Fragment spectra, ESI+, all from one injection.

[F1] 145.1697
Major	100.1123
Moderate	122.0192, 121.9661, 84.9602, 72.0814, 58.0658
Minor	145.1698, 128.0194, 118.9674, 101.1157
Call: Likely formula C8H20N2 ([M+H]+, ion C8H21N2+). Class: Organonitrogen compounds. Eluted at 0.2 min.
Peaks:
- 58.0658: C3H8N+ (loss of C5H13N)
- 72.0814: C4H10N+ (loss of C4H11N)
- 100.1123: C6H14N+ (loss of C2H7N)
- 145.1698: precursor

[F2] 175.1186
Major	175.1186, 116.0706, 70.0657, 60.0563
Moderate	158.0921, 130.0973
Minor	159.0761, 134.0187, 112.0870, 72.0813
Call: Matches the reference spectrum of Arginine. Formula C6H14N4O2, ion [M+H]+, structure N=C(N)NCCCC(N)C(=O)O. Eluted at 0.2 min.
Peaks:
- 70.0657: C4H8N+
- 72.0813: C4H10N+
- 112.0870: C5H10N3+ (loss of CH5NO2)
- 116.0706: C5H10NO2+ (*CCCC(N)C(=O)O)
- 130.0973: C5H12N3O+ (loss of CH3NO)
- 158.0921: C6H12N3O2+ (loss of NH3)
- 175.1186: precursor

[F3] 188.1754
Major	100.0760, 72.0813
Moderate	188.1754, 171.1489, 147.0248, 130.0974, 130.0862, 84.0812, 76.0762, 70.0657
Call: Formula C9H21N3O, ion [M+H]+. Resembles N1-Acetylspermidine (CC(=O)NCCCNCCCCN) but not peak for peak; possibly an isomer. Eluted at 0.2 min.
Peaks:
- 70.0657: C4H8N+
- 72.0813: C4H10N+
- 84.0812: C5H10N+
- 100.0760: C5H10NO+ (loss of C4H12N2)
- 171.1489: C9H19N2O+ (loss of NH3)
- 188.1754: precursor

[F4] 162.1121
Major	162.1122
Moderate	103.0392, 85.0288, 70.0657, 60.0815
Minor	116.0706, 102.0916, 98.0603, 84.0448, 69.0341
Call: The ion is C7H16NO3+. Eluted at 0.3 min.
Peaks:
- 60.0815: C3H10N+
- 69.0341: C4H5O+ (loss of C3H11NO2)
- 70.0657: C4H8N+ (loss of C3H8O3)
- 84.0448: C4H6NO+ (loss of C3H10O2)
- 85.0288: C4H5O2+ (loss of C3H11NO)
- 98.0603: C5H8NO+ (loss of C2H8O2)
- 102.0916: C5H12NO+ (loss of C2H4O2)
- 103.0392: C4H7O3+ (loss of C3H9N)
- 116.0706: C5H10NO2+ (loss of C2H6O)
- 162.1122: precursor

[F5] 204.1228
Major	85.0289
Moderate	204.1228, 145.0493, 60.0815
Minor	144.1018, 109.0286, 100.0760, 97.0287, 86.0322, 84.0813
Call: C9H18NO4, seen as [M]+. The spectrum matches Acetylcarnitine, CC(=O)OC(CC(=O)O)C[N+](C)(C)C (MSI level 2). In shorthand, CAR 2:0. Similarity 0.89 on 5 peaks. Eluted at 0.3 min.
Peaks:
- 60.0815: C3H10N+ protonated trimethylamine
- 85.0289: C4H5O2+ acylcarnitine marker
- 144.1018: C7H14NO2+ (loss of C2H4O2)
- 145.0493: C6H9O4+ (*CC(CC(=O)O)OC(C)=O)
- 204.1228: precursor

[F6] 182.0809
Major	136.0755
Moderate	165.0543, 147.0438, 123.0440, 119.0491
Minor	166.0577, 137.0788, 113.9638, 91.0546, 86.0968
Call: Putatively Tyrosine (C9H11NO3, [M+H]+): NC(Cc1ccc(O)cc1)C(=O)O. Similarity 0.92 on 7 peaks. Eluted at 0.3 min.
Peaks:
- 91.0546: C7H7+ (loss of C2H5NO3)
- 119.0491: C8H7O+ (loss of CH5NO2)
- 123.0440: C7H7O2+ (loss of C2H5NO)
- 136.0755: C8H10NO+ (loss of CH2O2)
- 147.0438: C9H7O2+ (loss of H2O + NH3)
- 165.0543: C9H9O3+ (loss of NH3)

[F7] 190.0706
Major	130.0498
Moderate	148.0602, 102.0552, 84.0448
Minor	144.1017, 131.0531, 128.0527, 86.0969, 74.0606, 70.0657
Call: [M+H]+, C7H11NO5, CC(=O)NC(CCC(=O)O)C(=O)O, N-acetyl-dl-glutamic acid [level 2]. Eluted at 0.4 min.
Peaks:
- 70.0657: C4H8N+
- 84.0448: C4H6NO+
- 102.0552: C4H8NO2+ (loss of C3H4O3)
- 130.0498: C5H8NO3+ (*CC(NC(C)=O)C(=O)O)
- 148.0602: C5H10NO4+ (loss of C2H2O)

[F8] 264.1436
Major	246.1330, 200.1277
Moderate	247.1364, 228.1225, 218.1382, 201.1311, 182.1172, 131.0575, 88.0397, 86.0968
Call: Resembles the [M+H]+ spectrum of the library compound (CC(C)CC(NC(C=O)C(O)C(O)C(O)CO)C(=O)O, m/z 294.1547); the precursor differs by -CH2O. Likely C11H21NO6, observed as [M+H]+. Treat the relationship as a lead only. Eluted at 0.4 min.
Peaks:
- 86.0968: C5H12N+
- 88.0397: C3H6NO2+
- 182.1172: C10H16NO2+ (loss of CH6O4)
- 200.1277: C10H18NO3+ (loss of CH2O2 + H2O)
- 218.1382: C10H20NO4+ (loss of CH2O2)
- 228.1225: C11H18NO4+ (loss of 2 H2O)
- 246.1330: C11H20NO5+ (loss of H2O)

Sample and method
Organism or sample type: Homo sapiens
Acquired on: Q Exactive
Study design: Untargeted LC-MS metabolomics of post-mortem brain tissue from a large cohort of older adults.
Run details: material: brain tissue
Dataset: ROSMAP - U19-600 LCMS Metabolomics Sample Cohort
Keywords: brain
Accession: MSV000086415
